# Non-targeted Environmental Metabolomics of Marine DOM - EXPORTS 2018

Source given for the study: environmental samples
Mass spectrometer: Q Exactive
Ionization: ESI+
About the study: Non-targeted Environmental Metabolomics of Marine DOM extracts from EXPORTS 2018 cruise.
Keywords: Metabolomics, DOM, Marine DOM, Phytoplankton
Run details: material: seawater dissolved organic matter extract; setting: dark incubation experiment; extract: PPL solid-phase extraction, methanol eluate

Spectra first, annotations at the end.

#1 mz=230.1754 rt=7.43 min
minor [≤ 10 %] | 81.070 [C6H9+], 93.070 [C7H9+], 95.086 [C7H11+], 97.065 [C6H9O+], 107.086 [C8H11+], 121.101, 145.101, 163.112 [C11H15O+], 170.154 [C10H20NO+], 180.138 [C11H18NO+]
intermediate [10–30 %] | 152.144 [C10H18N+], 153.128 [C10H17O+]
dominant [> 30 %] | 135.117 [C10H15+], 198.149 [C11H20NO2+]
#2 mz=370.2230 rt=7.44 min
minor [≤ 10 %] | 187.112 [C13H15O+], 215.107, 289.180 [C18H25O3+], 296.332, 307.154 [C17H23O5+], 317.175 [C19H25O4+], 335.151, 353.159, 370.224 [C19H32NO6+ (precursor)]
intermediate [10–30 %] | 205.123 [C13H17O2+], 233.117, 251.128 [C14H19O4+], 353.197 [C19H29O6+]
dominant [> 30 %] | 335.186 [C19H27O5+]
#3 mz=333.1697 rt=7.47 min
minor [≤ 10 %] | 157.102 [C12H13+], 213.127 [C15H17O+], 255.138 [C17H19O2+], 297.148 [C19H21O3+], 301.144 [C18H21O4+], 315.195
intermediate [10–30 %] | 135.081 [C9H11O+], 227.143 [C16H19O+], 269.154 [C18H21O2+], 273.113 [C16H17O4+], 273.149 [C17H21O3+], 287.165 [C18H23O3+], 315.159 [C19H23O4+]
dominant [> 30 %] | 333.168 [C19H25O5+ (precursor)]
#4 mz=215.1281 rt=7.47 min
minor [≤ 10 %] | 97.065 [C6H9O+], 109.101 [C8H13+], 125.096 [C8H13O+], 137.096 [C9H13O+], 151.112 [C10H15O+], 179.107 [C11H15O2+], 197.116 [C11H17O3+]
intermediate [10–30 %] | 83.049 [C5H7O+], 123.080
dominant [> 30 %] | 101.060 [C5H9O2+], 111.044 [C6H7O2+], 129.055 [C6H9O3+], 147.065 [C6H11O4+], 215.127 [C11H19O4+ (precursor)]
#5 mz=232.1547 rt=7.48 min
minor [≤ 10 %] | 83.049 [C5H7O+], 179.107, 197.117 [C11H17O3+]
intermediate [10–30 %] | 101.060 [C5H9O2+]
dominant [> 30 %] | 111.044 [C6H7O2+], 129.055 [C6H9O3+], 147.065 [C6H11O4+], 215.128 [C11H19O4+]
#6 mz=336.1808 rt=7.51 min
intermediate [10–30 %] | 93.070 [C7H9+], 95.086 [C7H11+], 105.034 [C7H5O+], 107.086 [C8H11+], 109.101 [C8H13+], 135.081 [C9H11O+], 149.060 [C9H9O2+], 179.070 [C10H11O3+], 301.144 [C18H21O4+], 319.154 [C18H23O5+], 336.185 [C18H26NO5+ (precursor)]
dominant [> 30 %] | 121.065 [C8H9O+], 123.081, 166.087 [C9H12NO2+]
#7 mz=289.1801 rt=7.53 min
minor [≤ 10 %] | 83.049 [C5H7O+], 109.065 [C7H9O+], 121.101 [C9H13+], 173.096, 177.091 [C11H13O2+], 189.128, 208.125, 213.127 [C15H17O+], 231.138, 243.138, 271.170 [C18H23O2+]
intermediate [10–30 %] | 135.081 [C9H11O+], 289.180 [C18H25O3+ (precursor)]
dominant [> 30 %] | 149.096 [C10H13O+]
#8 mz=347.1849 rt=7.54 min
minor [≤ 10 %] | 107.086 [C8H11+], 145.101 [C11H13+], 157.101 [C12H13+], 171.117 [C13H15+], 269.120, 269.154 [C18H21O2+], 287.165 [C18H23O3+], 301.144 [C18H21O4+], 301.180 [C19H25O3+], 311.164 [C20H23O3+], 329.137
intermediate [10–30 %] | 283.169 [C19H23O2+], 329.175 [C20H25O4+]
dominant [> 30 %] | 347.184 [C20H27O5+ (precursor)]
#9 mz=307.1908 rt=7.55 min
intermediate [10–30 %] | 107.086 [C8H11+], 109.101 [C8H13+], 111.081 [C7H11O+], 123.117 [C9H15+], 135.080 [C9H11O+], 171.117 [C13H15+], 187.112 [C13H15O+], 229.123 [C15H17O2+], 247.133 [C15H19O3+], 289.144
dominant [> 30 %] | 149.096 [C10H13O+], 151.112 [C10H15O+], 289.180 [C18H25O3+], 307.190 [C18H27O4+ (precursor)]
#10 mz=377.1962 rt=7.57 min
intermediate [10–30 %] | 95.086 [C7H11+], 107.086 [C8H11+], 157.101 [C12H13+], 271.169 [C18H23O2+], 281.154 [C19H21O2+], 285.149 [C18H21O3+], 299.164 [C19H23O3+], 313.180 [C20H25O3+], 331.191 [C20H27O4+], 341.176 [C21H25O4+], 345.132, 359.147, 359.186 [C21H27O5+]
dominant [> 30 %] | 377.196 [C21H29O6+ (precursor)]
#11 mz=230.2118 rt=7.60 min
intermediate [10–30 %] | 107.086 [C8H11+], 109.101 [C8H13+], 111.080 [C7H11O+], 139.112, 195.138, 212.201 [C13H26NO+]
dominant [> 30 %] | 81.070 [C6H9+], 83.086 [C6H11+], 95.086 [C7H11+], 97.101 [C7H13+], 121.101 [C9H13+], 135.117 [C10H15+], 177.164 [C13H21+], 195.174 [C13H23O+]
#12 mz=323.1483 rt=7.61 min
intermediate [10–30 %] | 93.070 [C7H9+], 95.049 [C6H7O+], 109.065 [C7H9O+], 119.086 [C9H11+], 125.060 [C7H9O2+], 127.076 [C7H11O2+], 179.143 [C12H19O+], 217.122 [C14H17O2+], 231.102 [C14H15O3+], 263.195, 265.143 [C15H21O4+], 291.122 [C16H19O5+], 305.175
dominant [> 30 %] | 323.147 [C17H23O6+ (precursor)]
#13 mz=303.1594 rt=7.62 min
minor [≤ 10 %] | 157.101 [C12H13+], 197.133 [C15H17+], 201.128 [C14H17O+], 217.086 [C13H13O3+], 285.184
intermediate [10–30 %] | 187.076 [C12H11O2+], 225.128 [C16H17O+], 243.139 [C16H19O2+], 254.147, 257.154 [C17H21O2+], 267.138 [C18H19O2+]
dominant [> 30 %] | 247.097 [C14H15O4+], 285.149 [C18H21O3+], 303.158 [C18H23O4+ (precursor)]
#14 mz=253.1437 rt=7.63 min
dominant [> 30 %] | 107.086 [C8H11+], 119.086 [C9H11+], 121.101 [C9H13+], 133.101 [C10H13+], 147.117 [C11H15+], 151.075 [C9H11O2+], 161.097 [C11H13O+], 175.112 [C12H15O+], 193.123 [C12H17O2+], 195.102 [C11H15O3+], 207.138 [C13H19O2+], 217.122 [C14H17O2+], 221.118, 235.133 [C14H19O3+]
#15 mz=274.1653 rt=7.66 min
minor [≤ 10 %] | 109.101, 135.080, 153.091, 193.123, 211.133, 225.113 [C12H17O4+]
intermediate [10–30 %] | 137.096 [C9H13O+], 179.107 [C11H15O2+]
dominant [> 30 %] | 165.091 [C10H13O2+], 207.102 [C12H15O3+], 239.128 [C13H19O4+]
#16 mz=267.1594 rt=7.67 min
intermediate [10–30 %] | 93.070 [C7H9+], 95.086 [C7H11+], 123.080, 139.075 [C8H11O2+], 151.076 [C9H11O2+], 151.112 [C10H15O+], 175.112 [C12H15O+], 189.128 [C13H17O+]
dominant [> 30 %] | 97.065 [C6H9O+], 193.122 [C12H17O2+], 207.138 [C13H19O2+], 217.123 [C14H17O2+], 235.133 [C14H19O3+], 267.159 [C15H23O4+ (precursor)]
#17 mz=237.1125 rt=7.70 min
minor [≤ 10 %] | 133.101 [C10H13+], 145.065 [C10H9O+], 219.102 [C13H15O3+]
intermediate [10–30 %] | 125.060 [C7H9O2+], 135.080 [C9H11O+], 149.096 [C10H13O+], 163.076 [C10H11O2+], 191.107 [C12H15O2+]
dominant [> 30 %] | 131.086 [C10H11+], 159.081 [C11H11O+], 177.091 [C11H13O2+], 187.075 [C12H11O2+], 205.086 [C12H13O3+], 237.112 [C13H17O4+ (precursor)]
#18 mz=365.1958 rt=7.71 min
intermediate [10–30 %] | 107.086 [C8H11+], 109.065 [C7H9O+], 119.086 [C9H11+], 199.111 [C14H15O+], 205.122 [C13H17O2+], 245.117 [C15H17O3+], 247.107, 269.154 [C18H21O2+], 287.165 [C18H23O3+], 301.180 [C19H25O3+], 329.174 [C20H25O4+], 333.133
dominant [> 30 %] | 347.186 [C20H27O5+], 365.195 [C20H29O6+ (precursor)]
#19 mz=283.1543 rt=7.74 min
minor [≤ 10 %] | 95.086 [C7H11+], 111.080 [C7H11O+], 121.065 [C8H9O+], 123.081, 125.060 [C7H9O2+], 145.101 [C11H13+], 177.092 [C11H13O2+], 199.097 [C10H15O4+], 205.122 [C13H17O2+], 223.132, 283.154 [C15H23O5+ (precursor)]
intermediate [10–30 %] | 139.075 [C8H11O2+]
dominant [> 30 %] | 167.070 [C9H11O3+], 251.128 [C14H19O4+]
#20 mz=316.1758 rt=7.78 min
minor [≤ 10 %] | 87.044 [C4H7O2+], 93.070 [C7H9+], 135.081 [C9H11O+], 161.096 [C11H13O+], 163.112, 217.086, 281.139, 299.150 [C15H23O6+]
intermediate [10–30 %] | 121.065 [C8H9O+], 165.091 [C10H13O2+], 189.091 [C12H13O2+], 221.118 [C13H17O3+], 249.112 [C14H17O4+]
dominant [> 30 %] | 117.055 [C5H9O3+]

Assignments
1 (230.1754): Likely formula C12H23NO3 ([M+H]+, ion C12H24NO3+). Class: Fatty Acyls.
2 (370.2230): Likely formula C19H28O6 ([M+NH4]+, ion C19H32NO6+). Confidence 0.97.
3 (333.1697): Ion formula C19H25O5+; adduct and structure open. Confidence 1.00.
4 (215.1281): Ion formula C11H19O4+; adduct and structure open.
5 (232.1547): Ion formula C11H22NO4+; adduct and structure open.
6 (336.1808): Ion formula C18H26NO5+; adduct and structure open. Confidence 1.00.
7 (289.1801): Ion formula C18H25O3+; adduct and structure open.
8 (347.1849): Ion formula C20H27O5+; adduct and structure open.
9 (307.1908): Ion formula C18H27O4+; adduct and structure open. Confidence 1.00.
10 (377.1962): Likely formula C21H28O6 ([M+H]+, ion C21H29O6+). Confidence 0.85.
11 (230.2118): Ion formula C13H28NO2+; adduct and structure open. Class: Fatty Acyls.
12 (323.1483): Ion formula C17H23O6+; adduct and structure open. Confidence 1.00.
13 (303.1594): Ion formula C18H23O4+; adduct and structure open.
14 (253.1437): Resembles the [M+H-H2O]+ spectrum of artemisinin (CC1CCC2C(C)C(=O)OC3OC4(C)CCC1C32OO4, m/z 265.1434); the precursor differs by -C. (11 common, 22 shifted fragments) That gives C14H21O4+. The link is tentative.
15 (274.1653): Ion formula C13H24NO5+; adduct and structure open. Confidence 0.99.
16 (267.1594): Ion formula C15H23O4+; adduct and structure open. Confidence 1.00.
17 (237.1125): Ion formula C13H17O4+; adduct and structure open. Confidence 1.00.
18 (365.1958): Ion formula C20H29O6+; adduct and structure open. Confidence 1.00.
19 (283.1543): Ion formula C15H23O5+; adduct and structure open.
20 (316.1758): Likely formula C15H22O6 ([M+NH4]+, ion C15H26NO6+). Confidence 0.95.
Possible structures for C15H22O6 [M+NH4]+ (probability): methyl 2-[2-[2-(2-phenoxyethoxy)ethoxy]ethoxy]acetate, COC(=O)COCCOCCOCCOc1ccccc1 43%; other 57%
